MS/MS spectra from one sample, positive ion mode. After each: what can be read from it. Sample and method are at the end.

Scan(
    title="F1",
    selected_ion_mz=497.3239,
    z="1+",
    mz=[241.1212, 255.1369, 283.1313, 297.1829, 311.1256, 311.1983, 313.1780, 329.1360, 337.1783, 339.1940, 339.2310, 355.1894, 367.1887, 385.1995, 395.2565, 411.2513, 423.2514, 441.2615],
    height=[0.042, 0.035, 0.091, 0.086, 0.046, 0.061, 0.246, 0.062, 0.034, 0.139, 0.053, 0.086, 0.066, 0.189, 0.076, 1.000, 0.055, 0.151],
    ann=["C16H17O2+", "", "C18H19O3+", "C20H25O2+", "C19H19O4+", "C21H27O2+", "C20H25O3+", "C19H21O5+", "", "C22H27O3+", "C23H31O2+", "C22H27O4+", "C23H27O4+", "C23H29O5+", "C26H35O3+", "C26H35O4+ (C5H10O lost)", "C27H35O4+ (C4H10O lost)", "C27H37O5+ (C4H8 lost)"]
)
Ion formula C31H45O5+; adduct and structure open. (p = 0.94). Retention 10.9 min.

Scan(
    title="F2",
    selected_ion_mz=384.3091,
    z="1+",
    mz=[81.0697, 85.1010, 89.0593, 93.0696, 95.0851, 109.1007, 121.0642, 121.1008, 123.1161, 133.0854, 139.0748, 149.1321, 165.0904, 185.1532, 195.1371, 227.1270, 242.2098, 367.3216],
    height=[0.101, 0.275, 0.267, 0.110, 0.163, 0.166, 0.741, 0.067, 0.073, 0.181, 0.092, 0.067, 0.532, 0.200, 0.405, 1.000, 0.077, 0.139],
    ann=["C6H9+", "C6H13+", "", "C7H9+", "C7H11+", "C8H13+", "C8H9O+", "C9H13+", "C9H15+", "", "C8H11O2+", "C11H17+", "C10H13O2+", "C11H21O2+", "C12H19O2+", "C12H19O4+", "C14H28NO2+", ""]
)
Likely formula C22H38O4 ([M+NH4]+, ion C22H42NO4+). (p = 0.94). Retention 10.9 min.

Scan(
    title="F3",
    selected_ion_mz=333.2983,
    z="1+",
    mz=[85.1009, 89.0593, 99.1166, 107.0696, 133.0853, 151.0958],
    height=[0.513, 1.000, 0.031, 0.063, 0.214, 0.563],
    ann=["C6H13+", "", "", "C4H11O3+", "", "C6H15O4+"]
)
Ion formula C19H41O4+; adduct and structure open. Class: Organooxygen compounds. (p = 1.00). Retention 10.9 min.

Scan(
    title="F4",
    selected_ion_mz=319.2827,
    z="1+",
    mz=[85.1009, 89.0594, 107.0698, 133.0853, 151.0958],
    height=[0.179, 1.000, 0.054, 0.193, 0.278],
    ann=["C6H13+", "", "C4H11O3+", "", "C6H15O4+"]
)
Tentative: Triethylene Glycol Monododecyl Ether (C18H38O4, [M+H]+), CCCCCCCCCCCCOCCOCCOCCO, or a close isomer. The spectrum does not place double bonds or branches. Retention 10.9 min.

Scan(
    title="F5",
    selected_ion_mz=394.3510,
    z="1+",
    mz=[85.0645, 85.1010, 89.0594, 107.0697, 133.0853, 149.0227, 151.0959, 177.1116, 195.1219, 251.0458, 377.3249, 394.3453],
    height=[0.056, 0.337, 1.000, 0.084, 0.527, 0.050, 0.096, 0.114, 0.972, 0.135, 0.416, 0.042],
    ann=["C5H9O+", "C6H13+", "", "C4H11O3+", "", "", "C6H15O4+", "", "C8H19O5+", "", "C21H45O5+ (NH3 lost)", ""]
)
Likely formula C21H44O5 ([M+NH4]+, ion C21H48NO5+). (p = 0.95). Retention 10.9 min.
Possible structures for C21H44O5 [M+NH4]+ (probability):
2-[2-[2-(2-tridecoxyethoxy)ethoxy]ethoxy]ethanol, CCCCCCCCCCCCCOCCOCCOCCOCCO (30%)
2-[2-[2-[2-(11-methyldodecoxy)ethoxy]ethoxy]ethoxy]ethanol, CC(C)CCCCCCCCCCOCCOCCOCCOCCO (5%)
not listed (65%)

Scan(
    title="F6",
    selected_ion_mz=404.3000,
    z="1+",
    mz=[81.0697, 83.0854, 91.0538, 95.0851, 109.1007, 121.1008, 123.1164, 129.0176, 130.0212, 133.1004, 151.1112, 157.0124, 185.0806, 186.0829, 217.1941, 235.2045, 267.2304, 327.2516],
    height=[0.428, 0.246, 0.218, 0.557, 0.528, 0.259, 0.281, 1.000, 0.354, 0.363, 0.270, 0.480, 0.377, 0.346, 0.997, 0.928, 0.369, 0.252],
    ann=["C6H9+", "C6H11+", "C7H7+", "C7H11+", "C8H13+", "C9H13+", "C9H15+", "C5H5O4+", "", "C10H13+", "C10H15O+", "C6H5O5+", "C9H13O4+", "", "C16H25+", "", "C17H31O2+", "C19H35O4+ (C2H7NO2 lost)"]
)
Likely formula C21H38O6 ([M+NH4]+, ion C21H42NO6+). (p = 0.97). Retention 11.0 min.

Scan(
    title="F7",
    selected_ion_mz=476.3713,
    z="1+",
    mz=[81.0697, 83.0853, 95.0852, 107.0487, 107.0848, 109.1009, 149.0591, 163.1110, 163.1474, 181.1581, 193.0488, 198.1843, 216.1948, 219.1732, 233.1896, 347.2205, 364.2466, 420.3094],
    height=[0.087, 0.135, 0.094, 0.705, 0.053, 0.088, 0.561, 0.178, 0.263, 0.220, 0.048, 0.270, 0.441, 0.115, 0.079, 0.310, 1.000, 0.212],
    ann=["C6H9+", "C6H11+", "C7H11+", "C7H7O+", "C8H11+", "C8H13+", "C9H9O2+", "C11H15O+", "C12H19+", "C12H21O+", "C10H9O4+", "C12H24NO+", "C12H26NO2+", "C15H23O+", "C16H25O+", "C21H31O4+", "C21H34NO4+", "C25H42NO4+ (C4H8 lost)"]
)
Best ion formula, uncertain: C29H50NO4+. (p = 0.85). Retention 11.0 min.

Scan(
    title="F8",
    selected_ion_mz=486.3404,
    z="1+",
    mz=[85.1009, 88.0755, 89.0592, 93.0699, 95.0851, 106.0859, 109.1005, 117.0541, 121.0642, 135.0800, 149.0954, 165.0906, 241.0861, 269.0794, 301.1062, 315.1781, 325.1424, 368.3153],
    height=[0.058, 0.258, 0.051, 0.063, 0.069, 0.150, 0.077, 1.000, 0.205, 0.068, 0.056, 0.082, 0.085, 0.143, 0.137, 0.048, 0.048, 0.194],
    ann=["C6H13+", "", "", "C7H9+", "C7H11+", "", "C8H13+", "C5H9O3+", "C8H9O+", "C9H11O+", "C10H13O+", "C10H13O2+", "", "", "", "C16H27O6+", "", "C22H42NO3+"]
)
Ion formula C26H48NO7+; adduct and structure open. (p = 0.99). Retention 11.0 min.

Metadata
MS platform: Q Exactive
Study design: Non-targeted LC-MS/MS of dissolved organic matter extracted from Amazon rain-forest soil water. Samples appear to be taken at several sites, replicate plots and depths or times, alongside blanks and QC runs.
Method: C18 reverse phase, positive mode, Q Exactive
Run type: blank
Project: Soil DOM
Keywords: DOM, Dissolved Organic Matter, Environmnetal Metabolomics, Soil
